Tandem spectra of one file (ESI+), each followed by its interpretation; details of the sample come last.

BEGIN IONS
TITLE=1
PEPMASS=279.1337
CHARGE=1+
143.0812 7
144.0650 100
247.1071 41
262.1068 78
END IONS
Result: Composition C14H19N2O4+; not identified further. Likely class: Carboxylic acids and derivatives. (p = 0.98). tR 5.8 min.
Fragment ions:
  143.0812 C6H11N2O2+
  144.0650 C6H10NO3+
  247.1071 C13H15N2O3+
  262.1068 C14H16NO4+

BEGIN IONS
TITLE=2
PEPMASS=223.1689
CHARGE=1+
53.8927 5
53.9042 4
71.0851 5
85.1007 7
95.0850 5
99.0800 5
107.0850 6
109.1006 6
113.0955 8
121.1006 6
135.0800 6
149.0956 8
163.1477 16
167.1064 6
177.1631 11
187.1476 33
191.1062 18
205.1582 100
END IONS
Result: Composition C14H23O2+; not identified further. (p = 1.00). tR 7.3 min.
Fragment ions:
  71.0851 C5H11+
  85.1007 C6H13+
  95.0850 C7H11+
  99.0800 C6H11O+
  107.0850 C8H11+
  109.1006 C8H13+
  113.0955 C7H13O+
  121.1006 C9H13+
  135.0800 C9H11O+
  149.0956 C10H13O+
  163.1477 C12H19+
  167.1064 C10H15O2+
  177.1631 C13H21+
  187.1476 C14H19+
  205.1582 C14H21O+

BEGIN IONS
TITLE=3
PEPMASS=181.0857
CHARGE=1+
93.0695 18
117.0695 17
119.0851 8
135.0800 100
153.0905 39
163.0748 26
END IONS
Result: Ion C10H13O3+, likely [M+H]+ of C10H12O3; structure open. (p = 0.87). tR 6.2 min.
Fragment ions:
  93.0695 C7H9+
  117.0695 C9H9+
  119.0851 C9H11+
  135.0800 C9H11O+
  153.0905 C9H13O2+
  163.0748 C10H11O2+

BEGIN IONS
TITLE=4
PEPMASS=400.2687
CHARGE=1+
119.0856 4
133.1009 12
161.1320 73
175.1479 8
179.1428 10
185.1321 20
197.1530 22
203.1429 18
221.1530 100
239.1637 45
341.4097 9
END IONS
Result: Composition C21H38NO6+; not identified further. Likely class: Fatty Acyls. (p = 1.00). tR 6.9 min.
Fragment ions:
  119.0856 C9H11+
  133.1009 C10H13+
  161.1320 C12H17+
  175.1479 C13H19+
  179.1428 C12H19O+
  185.1321 C14H17+
  197.1530 C12H21O2+
  203.1429 C14H19O+
  221.1530 C14H21O2+
  239.1637 C14H23O3+

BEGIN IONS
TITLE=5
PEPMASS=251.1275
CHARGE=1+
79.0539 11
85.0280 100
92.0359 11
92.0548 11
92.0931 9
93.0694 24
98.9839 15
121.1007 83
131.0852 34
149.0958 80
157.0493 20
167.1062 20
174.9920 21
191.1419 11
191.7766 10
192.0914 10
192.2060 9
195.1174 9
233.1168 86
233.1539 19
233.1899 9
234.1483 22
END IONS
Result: Composition C14H19O4+; not identified further. (p = 0.99). tR 7.0 min.
Structure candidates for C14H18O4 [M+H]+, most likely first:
  0.10 C=C(CO)C(=O)OC1CC2CC1C1C2CC2OC21
  0.07 CC1OC1C(=O)OC1CC2CC1C1CC3OC3C21
  0.05 C=C(CO)C(=O)OC1CC2CC1C1C3CC(O3)C21
  0.78 not listed
Fragment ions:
  79.0539 C6H7+
  85.0280 C4H5O2+
  93.0694 C7H9+
  121.1007 C9H13+
  131.0852 C10H11+
  149.0958 C10H13O+
  157.0493 C7H9O4+
  167.1062 C10H15O2+
  233.1168 C14H17O3+

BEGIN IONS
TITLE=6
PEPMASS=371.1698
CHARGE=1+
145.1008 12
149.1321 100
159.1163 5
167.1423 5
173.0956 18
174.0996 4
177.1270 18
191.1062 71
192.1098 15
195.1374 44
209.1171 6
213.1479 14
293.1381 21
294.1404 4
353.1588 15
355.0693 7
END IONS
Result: Ion C18H27O8+, likely [M+H]+ of C18H26O8; structure open. (p = 0.70). tR 6.4 min.
Fragment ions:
  145.1008 C11H13+
  149.1321 C11H17+
  159.1163 C12H15+
  167.1423 C11H19O+
  173.0956 C12H13O+
  177.1270 C12H17O+
  191.1062 C12H15O2+
  195.1374 C12H19O2+
  209.1171 C12H17O3+
  213.1479 C12H21O3+
  293.1381 C16H21O5+
  353.1588 C18H25O7+

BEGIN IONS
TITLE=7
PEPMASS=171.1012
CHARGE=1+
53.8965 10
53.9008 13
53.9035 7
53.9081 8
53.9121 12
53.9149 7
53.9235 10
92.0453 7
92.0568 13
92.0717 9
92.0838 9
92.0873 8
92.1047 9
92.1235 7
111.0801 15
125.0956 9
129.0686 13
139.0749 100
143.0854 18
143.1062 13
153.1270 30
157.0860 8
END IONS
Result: Composition C9H15O3+; not identified further. (p = 0.96). tR 7.4 min.
Fragment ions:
  111.0801 C7H11O+
  125.0956 C8H13O+
  139.0749 C8H11O2+
  143.1062 C8H15O2+
  157.0860 C8H13O3+

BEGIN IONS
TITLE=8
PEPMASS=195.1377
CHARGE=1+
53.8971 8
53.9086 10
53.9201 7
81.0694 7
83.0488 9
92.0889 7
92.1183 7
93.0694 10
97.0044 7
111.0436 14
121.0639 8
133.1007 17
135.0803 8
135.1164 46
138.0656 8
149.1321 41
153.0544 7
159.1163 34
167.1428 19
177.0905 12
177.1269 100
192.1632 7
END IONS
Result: Composition C12H19O2+; not identified further. (p = 1.00). tR 7.5 min.
Fragment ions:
  81.0694 C6H9+
  83.0488 C5H7O+
  93.0694 C7H9+
  111.0436 C6H7O2+
  121.0639 C8H9O+
  133.1007 C10H13+
  135.0803 C9H11O+
  135.1164 C10H15+
  149.1321 C11H17+
  159.1163 C12H15+
  167.1428 C11H19O+
  177.1269 C12H17O+

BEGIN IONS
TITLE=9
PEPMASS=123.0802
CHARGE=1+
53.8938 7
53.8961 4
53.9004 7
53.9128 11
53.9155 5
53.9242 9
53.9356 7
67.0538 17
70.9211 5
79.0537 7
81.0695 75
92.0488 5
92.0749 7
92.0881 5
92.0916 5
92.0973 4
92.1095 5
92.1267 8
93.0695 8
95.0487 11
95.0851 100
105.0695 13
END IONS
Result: Composition C8H11O+; not identified further. (p = 0.99). tR 7.5 min.
Fragment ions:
  67.0538 C5H7+
  79.0537 C6H7+
  81.0695 C6H9+
  93.0695 C7H9+
  95.0487 C6H7O+
  95.0851 C7H11+
  105.0695 C8H9+

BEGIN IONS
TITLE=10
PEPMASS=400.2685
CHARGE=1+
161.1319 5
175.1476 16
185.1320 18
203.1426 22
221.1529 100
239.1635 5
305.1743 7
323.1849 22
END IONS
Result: Composition C21H38NO6+; not identified further. Likely class: Fatty Acyls. (p = 1.00). tR 7.7 min.
Fragment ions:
  161.1319 C12H17+
  175.1476 C13H19+
  185.1320 C14H17+
  203.1426 C14H19O+
  221.1529 C14H21O2+
  239.1635 C14H23O3+
  305.1743 C18H25O4+
  323.1849 C18H27O5+

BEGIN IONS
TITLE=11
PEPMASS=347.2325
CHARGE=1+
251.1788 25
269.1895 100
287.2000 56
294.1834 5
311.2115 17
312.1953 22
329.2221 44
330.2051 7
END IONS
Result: Ion C20H31N2O3+, likely [M+H]+ of C20H30N2O3; structure open. Likely class: Steroids and steroid derivatives. (p = 0.92). tR 8.0 min.
Structure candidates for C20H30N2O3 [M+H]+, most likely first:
  0.15 CC12CC(O)C3C(CCC4=CC(NC(N)=O)CCC43C)C1CCC2=O
  0.85 not listed
Fragment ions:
  251.1788 C19H23+
  269.1895 C19H25O+
  287.2000 C19H27O2+
  294.1834 C20H24NO+
  311.2115 C20H27N2O+
  312.1953 C20H26NO2+
  329.2221 C20H29N2O2+
  330.2051 C20H28NO3+

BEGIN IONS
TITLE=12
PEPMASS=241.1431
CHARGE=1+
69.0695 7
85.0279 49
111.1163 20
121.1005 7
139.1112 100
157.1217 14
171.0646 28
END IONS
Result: Composition C13H21O4+; not identified further. (p = 0.98). tR 7.0 min.
Fragment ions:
  69.0695 C5H9+
  85.0279 C4H5O2+
  111.1163 C8H15+
  121.1005 C9H13+
  139.1112 C9H15O+
  157.1217 C9H17O2+
  171.0646 C8H11O4+

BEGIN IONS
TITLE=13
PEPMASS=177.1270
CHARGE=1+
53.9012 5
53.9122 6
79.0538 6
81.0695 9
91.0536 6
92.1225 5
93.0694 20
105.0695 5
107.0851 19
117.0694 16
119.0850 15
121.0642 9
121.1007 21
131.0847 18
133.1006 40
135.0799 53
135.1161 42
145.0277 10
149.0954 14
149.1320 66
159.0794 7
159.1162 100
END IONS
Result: Composition C12H17O+; not identified further. (p = 1.00). tR 7.4 min.
Fragment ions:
  79.0538 C6H7+
  81.0695 C6H9+
  91.0536 C7H7+
  93.0694 C7H9+
  105.0695 C8H9+
  107.0851 C8H11+
  117.0694 C9H9+
  119.0850 C9H11+
  121.0642 C8H9O+
  121.1007 C9H13+
  131.0847 C10H11+
  133.1006 C10H13+
  135.0799 C9H11O+
  135.1161 C10H15+
  149.0954 C10H13O+
  149.1320 C11H17+
  159.1162 C12H15+

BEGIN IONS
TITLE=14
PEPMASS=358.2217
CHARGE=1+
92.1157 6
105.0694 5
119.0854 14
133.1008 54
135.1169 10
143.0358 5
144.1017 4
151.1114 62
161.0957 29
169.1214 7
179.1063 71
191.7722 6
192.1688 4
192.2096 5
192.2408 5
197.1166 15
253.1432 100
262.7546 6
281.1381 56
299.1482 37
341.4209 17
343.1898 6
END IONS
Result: Composition C18H32NO6+; not identified further. (p = 0.99). tR 6.1 min.
Fragment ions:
  105.0694 C8H9+
  119.0854 C9H11+
  133.1008 C10H13+
  135.1169 C10H15+
  151.1114 C10H15O+
  161.0957 C11H13O+
  169.1214 C10H17O2+
  179.1063 C11H15O2+
  197.1166 C11H17O3+
  253.1432 C14H21O4+
  281.1381 C15H21O5+
  299.1482 C15H23O6+

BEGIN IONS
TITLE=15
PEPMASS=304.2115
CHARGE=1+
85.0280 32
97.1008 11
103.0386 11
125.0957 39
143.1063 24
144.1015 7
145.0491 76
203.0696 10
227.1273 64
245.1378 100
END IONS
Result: Composition C15H30NO5+; not identified further. (p = 0.98). tR 5.9 min.
Fragment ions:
  85.0280 C4H5O2+
  97.1008 C7H13+
  103.0386 C4H7O3+
  125.0957 C8H13O+
  143.1063 C8H15O2+
  144.1015 C7H14NO2+
  145.0491 C6H9O4+
  227.1273 C12H19O4+
  245.1378 C12H21O5+

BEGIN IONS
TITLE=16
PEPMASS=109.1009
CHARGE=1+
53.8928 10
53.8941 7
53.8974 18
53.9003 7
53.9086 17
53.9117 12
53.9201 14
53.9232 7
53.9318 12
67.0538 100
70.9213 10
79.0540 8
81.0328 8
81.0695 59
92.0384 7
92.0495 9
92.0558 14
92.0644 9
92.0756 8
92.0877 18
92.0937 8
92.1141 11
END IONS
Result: Composition C8H13+; not identified further. (p = 0.93). tR 6.7 min.
Fragment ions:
  67.0538 C5H7+
  79.0540 C6H7+
  81.0695 C6H9+

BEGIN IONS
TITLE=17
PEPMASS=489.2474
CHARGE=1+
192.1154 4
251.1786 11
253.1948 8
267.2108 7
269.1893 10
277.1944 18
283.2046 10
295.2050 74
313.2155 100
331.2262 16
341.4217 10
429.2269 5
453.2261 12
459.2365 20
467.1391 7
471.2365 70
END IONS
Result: Composition C27H37O8+; not identified further. (p = 0.95). tR 6.8 min.
Fragment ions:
  251.1786 C19H23+
  253.1948 C19H25+
  267.2108 C20H27+
  269.1893 C19H25O+
  277.1944 C21H25+
  283.2046 C20H27O+
  295.2050 C21H27O+
  313.2155 C21H29O2+
  331.2262 C21H31O3+
  429.2269 C25H33O6+
  453.2261 C27H33O6+
  459.2365 C26H35O7+
  471.2365 C27H35O7+

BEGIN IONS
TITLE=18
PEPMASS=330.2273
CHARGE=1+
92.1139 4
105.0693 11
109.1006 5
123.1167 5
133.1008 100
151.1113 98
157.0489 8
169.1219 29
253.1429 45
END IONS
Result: Composition C17H32NO5+; not identified further. Likely class: Fatty Acyls. (p = 1.00). tR 5.7 min.
Fragment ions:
  105.0693 C8H9+
  109.1006 C8H13+
  123.1167 C9H15+
  133.1008 C10H13+
  151.1113 C10H15O+
  157.0489 C7H9O4+
  169.1219 C10H17O2+
  253.1429 C14H21O4+

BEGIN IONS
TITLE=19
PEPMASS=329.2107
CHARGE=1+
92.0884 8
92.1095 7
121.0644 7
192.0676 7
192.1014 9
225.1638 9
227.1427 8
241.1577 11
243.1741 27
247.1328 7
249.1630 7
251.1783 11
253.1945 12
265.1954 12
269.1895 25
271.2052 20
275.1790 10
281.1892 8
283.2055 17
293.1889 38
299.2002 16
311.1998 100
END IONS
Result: Composition C21H29O3+; not identified further. (p = 1.00). tR 7.3 min.
Fragment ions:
  121.0644 C8H9O+
  225.1638 C17H21+
  227.1427 C16H19O+
  241.1577 C17H21O+
  243.1741 C17H23O+
  247.1328 C15H19O3+
  249.1630 C19H21+
  251.1783 C19H23+
  253.1945 C19H25+
  265.1954 C20H25+
  269.1895 C19H25O+
  271.2052 C19H27O+
  275.1790 C21H23+
  281.1892 C20H25O+
  283.2055 C20H27O+
  293.1889 C21H25O+
  299.2002 C20H27O2+
  311.1998 C21H27O2+

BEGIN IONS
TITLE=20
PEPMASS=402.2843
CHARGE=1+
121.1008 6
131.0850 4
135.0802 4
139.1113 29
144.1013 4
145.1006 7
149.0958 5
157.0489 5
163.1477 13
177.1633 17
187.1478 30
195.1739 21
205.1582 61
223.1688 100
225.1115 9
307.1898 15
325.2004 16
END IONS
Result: Composition C21H40NO6+; not identified further. (p = 0.96). tR 6.9 min.
Fragment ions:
  121.1008 C9H13+
  131.0850 C10H11+
  135.0802 C9H11O+
  139.1113 C9H15O+
  144.1013 C7H14NO2+
  145.1006 C11H13+
  149.0958 C10H13O+
  157.0489 C7H9O4+
  163.1477 C12H19+
  177.1633 C13H21+
  187.1478 C14H19+
  195.1739 C13H23O+
  205.1582 C14H21O+
  223.1688 C14H23O2+
  307.1898 C18H27O4+
  325.2004 C18H29O5+

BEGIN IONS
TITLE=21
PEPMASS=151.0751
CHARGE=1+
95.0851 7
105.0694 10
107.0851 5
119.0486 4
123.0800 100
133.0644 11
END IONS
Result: Composition C9H11O2+; not identified further. (p = 1.00). tR 5.9 min.
Fragment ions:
  95.0851 C7H11+
  105.0694 C8H9+
  107.0851 C8H11+
  119.0486 C8H7O+
  123.0800 C8H11O+
  133.0644 C9H9O+

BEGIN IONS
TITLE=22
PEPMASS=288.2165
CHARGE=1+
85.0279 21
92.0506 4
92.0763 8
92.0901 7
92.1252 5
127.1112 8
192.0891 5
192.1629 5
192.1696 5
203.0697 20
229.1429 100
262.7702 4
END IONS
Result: Composition C15H30NO4+; not identified further. Likely class: Fatty Acyls. (p = 1.00). tR 7.4 min.
Fragment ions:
  85.0279 C4H5O2+
  127.1112 C8H15O+
  229.1429 C12H21O4+

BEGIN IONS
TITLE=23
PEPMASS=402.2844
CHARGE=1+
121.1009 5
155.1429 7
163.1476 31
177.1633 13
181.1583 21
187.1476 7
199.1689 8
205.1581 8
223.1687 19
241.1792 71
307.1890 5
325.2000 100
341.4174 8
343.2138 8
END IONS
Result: Composition C21H40NO6+; not identified further. Likely class: Fatty Acyls. (p = 1.00). tR 8.0 min.
Fragment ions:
  121.1009 C9H13+
  155.1429 C10H19O+
  163.1476 C12H19+
  177.1633 C13H21+
  181.1583 C12H21O+
  187.1476 C14H19+
  199.1689 C12H23O2+
  205.1581 C14H21O+
  223.1687 C14H23O2+
  241.1792 C14H25O3+
  307.1890 C18H27O4+
  325.2000 C18H29O5+

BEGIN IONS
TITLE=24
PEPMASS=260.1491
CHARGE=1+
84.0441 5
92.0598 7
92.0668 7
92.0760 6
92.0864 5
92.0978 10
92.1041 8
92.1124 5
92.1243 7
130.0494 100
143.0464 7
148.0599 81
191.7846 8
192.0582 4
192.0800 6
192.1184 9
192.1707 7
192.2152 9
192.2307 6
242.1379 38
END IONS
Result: Ion C12H22NO5+, likely [M+H]+ of C12H21NO5; structure open. Likely class: Carboxylic acids and derivatives. (p = 0.99). tR 6.8 min.
Structure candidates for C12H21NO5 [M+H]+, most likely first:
  0.11 Glu-C7:0, CCCCCCC(=O)NC(CCC(=O)O)C(=O)O (in silico)
  0.07 2-(2-methylhexanoylamino)pentanedioic acid, CCCCC(C)C(=O)NC(CCC(=O)O)C(=O)O
  0.05 2-(3-methylhexanoylamino)pentanedioic acid, CCCC(C)CC(=O)NC(CCC(=O)O)C(=O)O
  0.04 2-(heptanoylamino)-4-methoxy-4-oxobutanoic acid, CCCCCCC(=O)NC(CC(=O)OC)C(=O)O
  0.73 not listed
Fragment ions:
  84.0441 C4H6NO+
  130.0494 C5H8NO3+
  148.0599 C5H10NO4+
  242.1379 C12H20NO4+

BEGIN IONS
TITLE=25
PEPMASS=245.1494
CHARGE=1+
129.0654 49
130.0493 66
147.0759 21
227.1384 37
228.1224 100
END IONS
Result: Ion C11H21N2O4+, likely [M+H]+ of C11H20N2O4; structure open. Likely class: Carboxylic acids and derivatives. (p = 0.99). tR 5.4 min.
Structure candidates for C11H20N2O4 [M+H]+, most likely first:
  0.08 isocaproylglutamine, CC(C)CCC(=O)NC(CCC(N)=O)C(=O)O
  0.07 hexanoylglutamine, CCCCCC(=O)NC(CCC(N)=O)C(=O)O
  0.85 not listed
Fragment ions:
  129.0654 C5H9N2O2+
  130.0493 C5H8NO3+
  147.0759 C5H11N2O3+
  227.1384 C11H19N2O3+
  228.1224 C11H18NO4+

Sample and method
Organism: Homo sapiens
MS platform: LTQ Orbitrap
Study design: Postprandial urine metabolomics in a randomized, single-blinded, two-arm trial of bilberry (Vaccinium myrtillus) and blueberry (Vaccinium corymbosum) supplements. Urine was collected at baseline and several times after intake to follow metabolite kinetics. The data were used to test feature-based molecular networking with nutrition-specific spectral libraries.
Material: urine
Treatment: blueberry (Vaccinium corymbosum) supplement
Method: positive ionization, DDA, LTQ Orbitrap
Time: 24 h
Study: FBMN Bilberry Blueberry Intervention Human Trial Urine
